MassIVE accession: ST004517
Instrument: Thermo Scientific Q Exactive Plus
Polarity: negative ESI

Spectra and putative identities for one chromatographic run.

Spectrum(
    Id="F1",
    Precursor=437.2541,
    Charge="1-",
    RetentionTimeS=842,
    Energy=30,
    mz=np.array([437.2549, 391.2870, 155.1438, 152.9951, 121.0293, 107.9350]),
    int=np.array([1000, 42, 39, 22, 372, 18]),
    assignment=["precursor", "", "C10H19O-", "", "C7H5O2-", ""]
)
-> Composition C24H37O7-; not identified further.

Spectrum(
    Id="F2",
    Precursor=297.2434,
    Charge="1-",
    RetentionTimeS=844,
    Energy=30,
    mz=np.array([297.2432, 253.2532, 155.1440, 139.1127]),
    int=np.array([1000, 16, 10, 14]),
    assignment=["precursor", "C17H33O-", "C10H19O-", "C9H15O-"]
)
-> Composition C18H33O3-; not identified further.

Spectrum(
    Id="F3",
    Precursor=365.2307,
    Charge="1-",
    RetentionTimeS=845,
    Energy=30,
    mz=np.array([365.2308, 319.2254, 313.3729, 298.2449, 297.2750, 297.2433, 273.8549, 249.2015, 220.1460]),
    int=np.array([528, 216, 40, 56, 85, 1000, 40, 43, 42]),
    assignment=["precursor", "C18H32NaO3-", "", "", "", "C18H33O3-", "", "", ""]
)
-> Composition C19H34NaO5-; not identified further. Another ion of the same compound would help confirm this.

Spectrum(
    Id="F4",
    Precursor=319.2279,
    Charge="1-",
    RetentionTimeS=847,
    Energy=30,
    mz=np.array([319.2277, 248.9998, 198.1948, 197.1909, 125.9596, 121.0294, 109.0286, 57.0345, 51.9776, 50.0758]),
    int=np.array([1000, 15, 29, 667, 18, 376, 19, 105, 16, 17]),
    assignment=["precursor", "", "", "C13H25O-", "", "C7H5O2-", "", "C3H5O-", "", ""]
)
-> Composition C20H31O3-; not identified further. Class: Phenols.

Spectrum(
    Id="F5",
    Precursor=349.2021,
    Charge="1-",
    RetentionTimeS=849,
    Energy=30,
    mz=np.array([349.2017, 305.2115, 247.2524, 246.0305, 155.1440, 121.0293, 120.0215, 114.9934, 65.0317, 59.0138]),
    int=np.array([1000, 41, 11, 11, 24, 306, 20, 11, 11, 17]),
    assignment=["precursor", "C19H29O3-", "", "", "C10H19O-", "C7H5O2-", "", "", "", "C2H3O2-"]
)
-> Ion C20H29O5-, likely [M-H]- of C20H30O5; structure open. Class: Benzene and substituted derivatives.
Possible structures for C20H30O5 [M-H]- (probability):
CCCCCCCCCCOCCOC(=O)c1ccc(C(=O)O)cc1 (in silico), p=14%
something else, p=86%

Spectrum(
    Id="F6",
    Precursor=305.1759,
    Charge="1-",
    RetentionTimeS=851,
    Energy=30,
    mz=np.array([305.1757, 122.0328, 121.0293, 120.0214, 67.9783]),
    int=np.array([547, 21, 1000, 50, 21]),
    assignment=["precursor", "", "C7H5O2-", "", ""]
)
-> Ion C18H25O4-, likely [M-H]- of C18H26O4; structure open.
Possible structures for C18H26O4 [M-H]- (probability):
4-(8-methylnonoxycarbonyl)benzoic acid, CC(C)CCCCCCCOC(=O)c1ccc(C(=O)O)cc1, p=10%
4-(2-propylheptoxycarbonyl)benzoic acid, CCCCCC(CCC)COC(=O)c1ccc(C(=O)O)cc1, p=5%
something else, p=85%

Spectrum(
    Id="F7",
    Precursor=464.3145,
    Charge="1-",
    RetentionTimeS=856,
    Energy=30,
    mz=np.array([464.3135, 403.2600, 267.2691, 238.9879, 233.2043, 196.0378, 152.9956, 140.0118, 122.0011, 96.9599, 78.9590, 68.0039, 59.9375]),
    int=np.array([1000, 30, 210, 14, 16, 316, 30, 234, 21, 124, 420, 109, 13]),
    assignment=["precursor", "C21H40O5P-", "C18H35O-", "", "", "C5H11NO5P-", "C3H6O5P-", "C2H7NO4P-", "C2H5NO3P-", "", "O3P-", "", ""]
)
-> Composition C23H47NO6P-; not identified further. Class: Glycerophospholipids.

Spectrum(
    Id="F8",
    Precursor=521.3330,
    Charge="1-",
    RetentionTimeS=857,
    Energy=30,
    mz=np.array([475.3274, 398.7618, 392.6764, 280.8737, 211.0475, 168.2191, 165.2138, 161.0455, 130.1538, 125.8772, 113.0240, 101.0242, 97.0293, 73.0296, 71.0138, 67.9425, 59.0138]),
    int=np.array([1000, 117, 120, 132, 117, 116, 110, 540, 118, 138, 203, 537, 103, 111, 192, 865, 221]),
    assignment=["C25H47O8-", "", "", "", "", "", "", "C6H9O5-", "", "", "C5H5O3-", "C4H5O3-", "C5H5O2-", "C3H5O2-", "C3H3O2-", "", "C2H3O2-"]
)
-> Composition C26H49O10-; not identified further.

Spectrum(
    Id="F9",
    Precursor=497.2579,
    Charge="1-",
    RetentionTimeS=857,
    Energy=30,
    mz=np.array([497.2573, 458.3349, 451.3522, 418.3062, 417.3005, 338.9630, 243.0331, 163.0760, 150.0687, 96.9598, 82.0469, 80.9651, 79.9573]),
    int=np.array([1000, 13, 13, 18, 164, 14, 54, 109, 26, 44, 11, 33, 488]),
    assignment=["precursor", "", "", "", "C26H41O4-", "", "C10H11O5S-", "C10H11O2-", "", "HO4S-", "", "HO3S-", ""]
)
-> Ion C26H41O7S-, likely [M-H]- of C26H42O7S; structure open.
Possible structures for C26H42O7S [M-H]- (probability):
Cc1c(C)c2c(c(C)c1OS(=O)(=O)O)CCC(C)(CCCC(C)CCCC(C)CCC(=O)O)O2 (in silico), p=21%
something else, p=79%

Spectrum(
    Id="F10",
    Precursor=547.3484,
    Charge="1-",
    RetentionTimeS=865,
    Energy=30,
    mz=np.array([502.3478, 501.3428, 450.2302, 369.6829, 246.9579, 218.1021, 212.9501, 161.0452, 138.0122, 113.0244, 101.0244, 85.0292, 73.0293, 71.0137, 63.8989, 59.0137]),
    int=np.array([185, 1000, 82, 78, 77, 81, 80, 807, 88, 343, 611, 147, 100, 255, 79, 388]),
    assignment=["", "C27H49O8-", "", "", "", "", "", "C6H9O5-", "", "C5H5O3-", "C4H5O3-", "C4H5O2-", "C3H5O2-", "C3H3O2-", "", "C2H3O2-"]
)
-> Composition C28H51O10-; not identified further.

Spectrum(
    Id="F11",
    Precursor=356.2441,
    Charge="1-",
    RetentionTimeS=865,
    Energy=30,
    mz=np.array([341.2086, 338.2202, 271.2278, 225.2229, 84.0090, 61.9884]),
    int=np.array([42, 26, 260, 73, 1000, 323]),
    assignment=["", "", "C16H31O3-", "C15H29O-", "C3H2NO2-", ""]
)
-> The ion is best explained as C19H34NO5-.

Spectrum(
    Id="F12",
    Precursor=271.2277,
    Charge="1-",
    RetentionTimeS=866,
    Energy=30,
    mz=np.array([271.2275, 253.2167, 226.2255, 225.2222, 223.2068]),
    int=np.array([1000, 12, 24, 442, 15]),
    assignment=["precursor", "", "", "C15H29O-", ""]
)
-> Composition C16H31O3-; not identified further. Class: Fatty Acyls.

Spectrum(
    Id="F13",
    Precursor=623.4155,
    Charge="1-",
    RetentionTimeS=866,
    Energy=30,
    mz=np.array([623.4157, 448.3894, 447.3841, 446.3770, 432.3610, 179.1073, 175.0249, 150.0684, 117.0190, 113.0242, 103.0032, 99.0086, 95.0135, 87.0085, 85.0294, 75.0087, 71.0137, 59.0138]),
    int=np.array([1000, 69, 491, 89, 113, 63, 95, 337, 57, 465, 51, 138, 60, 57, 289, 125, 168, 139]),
    assignment=["precursor", "", "C29H51O3-", "C29H50O3-•", "C28H48O3-•", "C11H15O2-", "C6H7O6-", "C9H10O2-•", "C4H5O4-", "C5H5O3-", "C3H3O4-", "C4H3O3-", "C5H3O2-", "C3H3O3-", "C4H5O2-", "C2H3O3-", "C3H3O2-", "C2H3O2-"]
)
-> Ion C35H59O9-, likely [M-H]- of C35H60O9; structure open. Class: Prenol lipids.

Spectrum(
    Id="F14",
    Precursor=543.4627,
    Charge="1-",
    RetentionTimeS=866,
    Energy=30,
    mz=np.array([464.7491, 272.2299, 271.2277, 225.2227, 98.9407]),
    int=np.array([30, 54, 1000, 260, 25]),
    assignment=["", "", "C16H31O3-", "C15H29O-", ""]
)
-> Composition C32H63O6-; not identified further. Class: Fatty Acyls.

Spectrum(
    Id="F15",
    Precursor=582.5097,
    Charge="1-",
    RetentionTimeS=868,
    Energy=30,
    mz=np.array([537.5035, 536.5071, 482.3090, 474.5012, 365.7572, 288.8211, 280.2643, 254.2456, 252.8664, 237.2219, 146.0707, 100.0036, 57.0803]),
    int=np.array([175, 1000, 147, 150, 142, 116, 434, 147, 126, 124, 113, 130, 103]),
    assignment=["", "C34H66NO3-", "", "", "", "", "C18H34NO-", "", "", "C16H29O-", "", "C3H2NO3-", ""]
)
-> Composition C35H68NO5-; not identified further. Class: Sphingolipids.

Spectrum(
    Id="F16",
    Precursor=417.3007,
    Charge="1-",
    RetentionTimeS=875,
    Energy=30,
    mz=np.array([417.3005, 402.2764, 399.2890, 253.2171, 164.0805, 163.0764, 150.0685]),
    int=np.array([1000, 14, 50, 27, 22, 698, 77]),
    assignment=["precursor", "", "C26H39O3-", "", "", "C10H11O2-", "C9H10O2-•"]
)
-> Composition C26H41O4-; not identified further.

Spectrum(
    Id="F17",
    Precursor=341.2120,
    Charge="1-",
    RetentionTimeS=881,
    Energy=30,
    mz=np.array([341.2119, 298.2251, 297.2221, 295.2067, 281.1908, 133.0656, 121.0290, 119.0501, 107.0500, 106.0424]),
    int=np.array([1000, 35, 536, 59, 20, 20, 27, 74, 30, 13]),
    assignment=["precursor", "", "C21H29O-", "C21H27O-", "", "", "C7H5O2-", "C8H7O-", "C7H7O-", ""]
)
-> Composition C22H29O3-; not identified further.

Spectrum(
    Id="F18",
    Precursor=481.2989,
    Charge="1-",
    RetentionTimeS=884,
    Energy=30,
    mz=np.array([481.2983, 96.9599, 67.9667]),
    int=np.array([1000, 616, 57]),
    assignment=["precursor", "HO4S-", ""]
)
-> Ion C27H45O5S-, likely [M-H]- of C27H46O5S; structure open. Class: Steroids and steroid derivatives.
Possible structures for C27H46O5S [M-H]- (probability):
larsucosterol, CC(CCCC(C)(C)O)C1CCC2C3CC=C4CC(OS(=O)(=O)O)CCC4(C)C3CCC12C, p=43%
hydroxycholesterol 3-sulfate, CC(C)C(O)CCC(C)C1CCC2C3CC=C4CC(OS(=O)(=O)O)CCC4(C)C3CCC12C, p=8%
hydroxycholesterol 24-sulfate, CC(C)C(CCC(C)C1CCC2C3CC=C4CC(O)CCC4(C)C3CCC12C)OS(=O)(=O)O, p=7%
26-hydroxycholesterol 3-sulfate, CC(CO)CCCC(C)C1CCC2C3CC=C4CC(OS(=O)(=O)O)CCC4(C)C3CCC12C, p=4%
CC(C)CCCC(C)C1CCC2C3CC4OC45CC(OS(=O)(=O)O)CCC5(C)C3CCC12C, p=4%
something else, p=34%

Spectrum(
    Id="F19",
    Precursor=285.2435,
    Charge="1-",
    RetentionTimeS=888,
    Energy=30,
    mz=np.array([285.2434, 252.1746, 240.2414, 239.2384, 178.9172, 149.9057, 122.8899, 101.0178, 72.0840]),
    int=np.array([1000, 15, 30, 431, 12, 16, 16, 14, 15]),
    assignment=["precursor", "", "", "C16H31O-", "", "", "", "", ""]
)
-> Composition C17H33O3-; not identified further.

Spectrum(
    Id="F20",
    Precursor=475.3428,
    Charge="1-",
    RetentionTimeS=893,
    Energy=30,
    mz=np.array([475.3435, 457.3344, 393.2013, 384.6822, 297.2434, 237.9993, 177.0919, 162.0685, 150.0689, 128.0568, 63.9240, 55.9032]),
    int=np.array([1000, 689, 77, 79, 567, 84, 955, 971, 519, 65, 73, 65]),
    assignment=["precursor", "C29H45O4-", "", "", "C18H33O3-", "", "C11H13O2-", "C10H10O2-•", "C9H10O2-•", "", "", ""]
)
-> Composition C29H47O5-; not identified further.

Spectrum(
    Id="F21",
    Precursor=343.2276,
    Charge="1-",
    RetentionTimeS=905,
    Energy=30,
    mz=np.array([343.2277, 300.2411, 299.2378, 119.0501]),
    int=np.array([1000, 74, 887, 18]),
    assignment=["precursor", "", "C21H31O-", ""]
)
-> Ion C22H31O3-, likely [M-H]- of C22H32O3; structure open.
Possible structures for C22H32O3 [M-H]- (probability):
anacardic acid diene, CCCC=CCC=CCCCCCCCc1cccc(O)c1C(=O)O, p=30%
something else, p=70%

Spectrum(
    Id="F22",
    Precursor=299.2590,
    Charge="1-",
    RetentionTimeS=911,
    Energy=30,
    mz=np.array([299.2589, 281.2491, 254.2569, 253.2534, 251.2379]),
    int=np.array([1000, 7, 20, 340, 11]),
    assignment=["precursor", "", "", "C17H33O-", ""]
)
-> Composition C18H35O3-; not identified further.

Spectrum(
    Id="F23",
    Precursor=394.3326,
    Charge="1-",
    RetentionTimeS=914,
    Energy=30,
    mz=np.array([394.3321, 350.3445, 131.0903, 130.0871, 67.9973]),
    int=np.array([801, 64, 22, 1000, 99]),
    assignment=["precursor", "", "", "C6H12NO2-", ""]
)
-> Ion C24H44NO3-, likely [M-H]- of C24H45NO3; structure open. Class: Carboxylic acids and derivatives.

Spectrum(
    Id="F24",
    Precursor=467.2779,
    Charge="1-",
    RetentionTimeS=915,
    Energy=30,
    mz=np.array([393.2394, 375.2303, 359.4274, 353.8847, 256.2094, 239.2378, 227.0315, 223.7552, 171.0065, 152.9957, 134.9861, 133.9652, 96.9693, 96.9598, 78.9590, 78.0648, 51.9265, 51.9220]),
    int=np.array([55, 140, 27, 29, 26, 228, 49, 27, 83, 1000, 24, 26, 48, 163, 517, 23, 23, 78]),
    assignment=["C19H38O6P-", "C19H36O5P-", "", "", "", "C16H31O-", "C6H12O7P-", "", "C3H8O6P-", "C3H6O5P-", "", "", "H2O4P-", "", "O3P-", "", "", ""]
)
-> [M-H]- of LPG O-16:1, C22H45O8P; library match, given at the level the spectrum supports. (ether lysophosphatidylglycerol)

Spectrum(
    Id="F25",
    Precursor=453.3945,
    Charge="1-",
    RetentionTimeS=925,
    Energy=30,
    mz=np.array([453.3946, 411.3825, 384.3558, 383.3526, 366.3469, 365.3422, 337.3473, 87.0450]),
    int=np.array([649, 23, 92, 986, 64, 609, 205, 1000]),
    assignment=["precursor", "", "", "C24H47O3-", "", "C24H45O2-", "C23H45O-", "C4H7O2-"]
)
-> Composition C28H53O4-; not identified further. Class: Fatty Acyls.

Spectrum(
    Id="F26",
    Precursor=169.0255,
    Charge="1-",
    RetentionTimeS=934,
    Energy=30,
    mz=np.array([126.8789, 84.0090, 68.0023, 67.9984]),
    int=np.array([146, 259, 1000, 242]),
    assignment=["", "C3H2NO2-", "C2N2O-•", ""]
)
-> Composition C6H5N2O4-; not identified further.

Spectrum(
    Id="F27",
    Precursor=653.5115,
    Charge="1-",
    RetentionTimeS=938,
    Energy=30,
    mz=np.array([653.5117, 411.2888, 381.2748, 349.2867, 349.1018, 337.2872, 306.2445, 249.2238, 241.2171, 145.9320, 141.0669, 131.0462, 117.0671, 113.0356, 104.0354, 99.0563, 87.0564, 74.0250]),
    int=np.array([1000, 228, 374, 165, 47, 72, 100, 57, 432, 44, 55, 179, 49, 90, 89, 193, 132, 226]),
    assignment=["precursor", "", "C21H37N2O4-", "C21H37N2O2-", "", "C20H37N2O2-", "C19H32NO2-", "", "C15H29O2-", "", "C6H9N2O2-", "C4H7N2O3-", "C4H9N2O2-", "C4H5N2O2-", "C3H6NO3-", "C4H7N2O-", "C3H7N2O-", "C2H4NO2-"]
)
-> Ion C37H69N2O7-, likely [M-H]- of C37H70N2O7; structure open. Class: Carboxylic acids and derivatives.
Possible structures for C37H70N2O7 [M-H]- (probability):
CC(C)CCCCCCCCCCCC(=O)OC(CCCCCCCCCCCC(C)C)CC(=O)NCC(=O)NC(CO)C(=O)O, p=48%
CCCC(C)CCCCCCCCCC(CC(=O)NCC(=O)NC(CO)C(=O)O)OC(=O)CCCCCCCCCCCC(C)C, p=9%
NAGlySer 15:0/17:0, CCCCCCCCCCCCCCC(=O)OC(CCCCCCCC)CCCCCCCC(=O)NCC(=O)NC(CO)C(=O)O, p=8%
something else, p=35%

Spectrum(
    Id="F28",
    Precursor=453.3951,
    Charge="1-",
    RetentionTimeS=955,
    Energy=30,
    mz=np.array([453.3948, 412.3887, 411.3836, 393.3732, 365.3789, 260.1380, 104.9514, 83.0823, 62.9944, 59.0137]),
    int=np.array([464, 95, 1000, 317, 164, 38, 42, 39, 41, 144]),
    assignment=["precursor", "", "C26H51O3-", "C26H49O2-", "C25H49O-", "", "", "", "", "C2H3O2-"]
)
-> Composition C28H53O4-; not identified further. Class: Fatty Acyls.

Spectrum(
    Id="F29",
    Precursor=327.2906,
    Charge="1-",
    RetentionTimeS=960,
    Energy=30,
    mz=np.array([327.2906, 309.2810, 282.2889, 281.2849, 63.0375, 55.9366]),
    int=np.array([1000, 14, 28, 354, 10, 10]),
    assignment=["precursor", "", "", "C19H37O-", "", ""]
)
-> Composition C20H39O3-; not identified further. Class: Fatty Acyls.
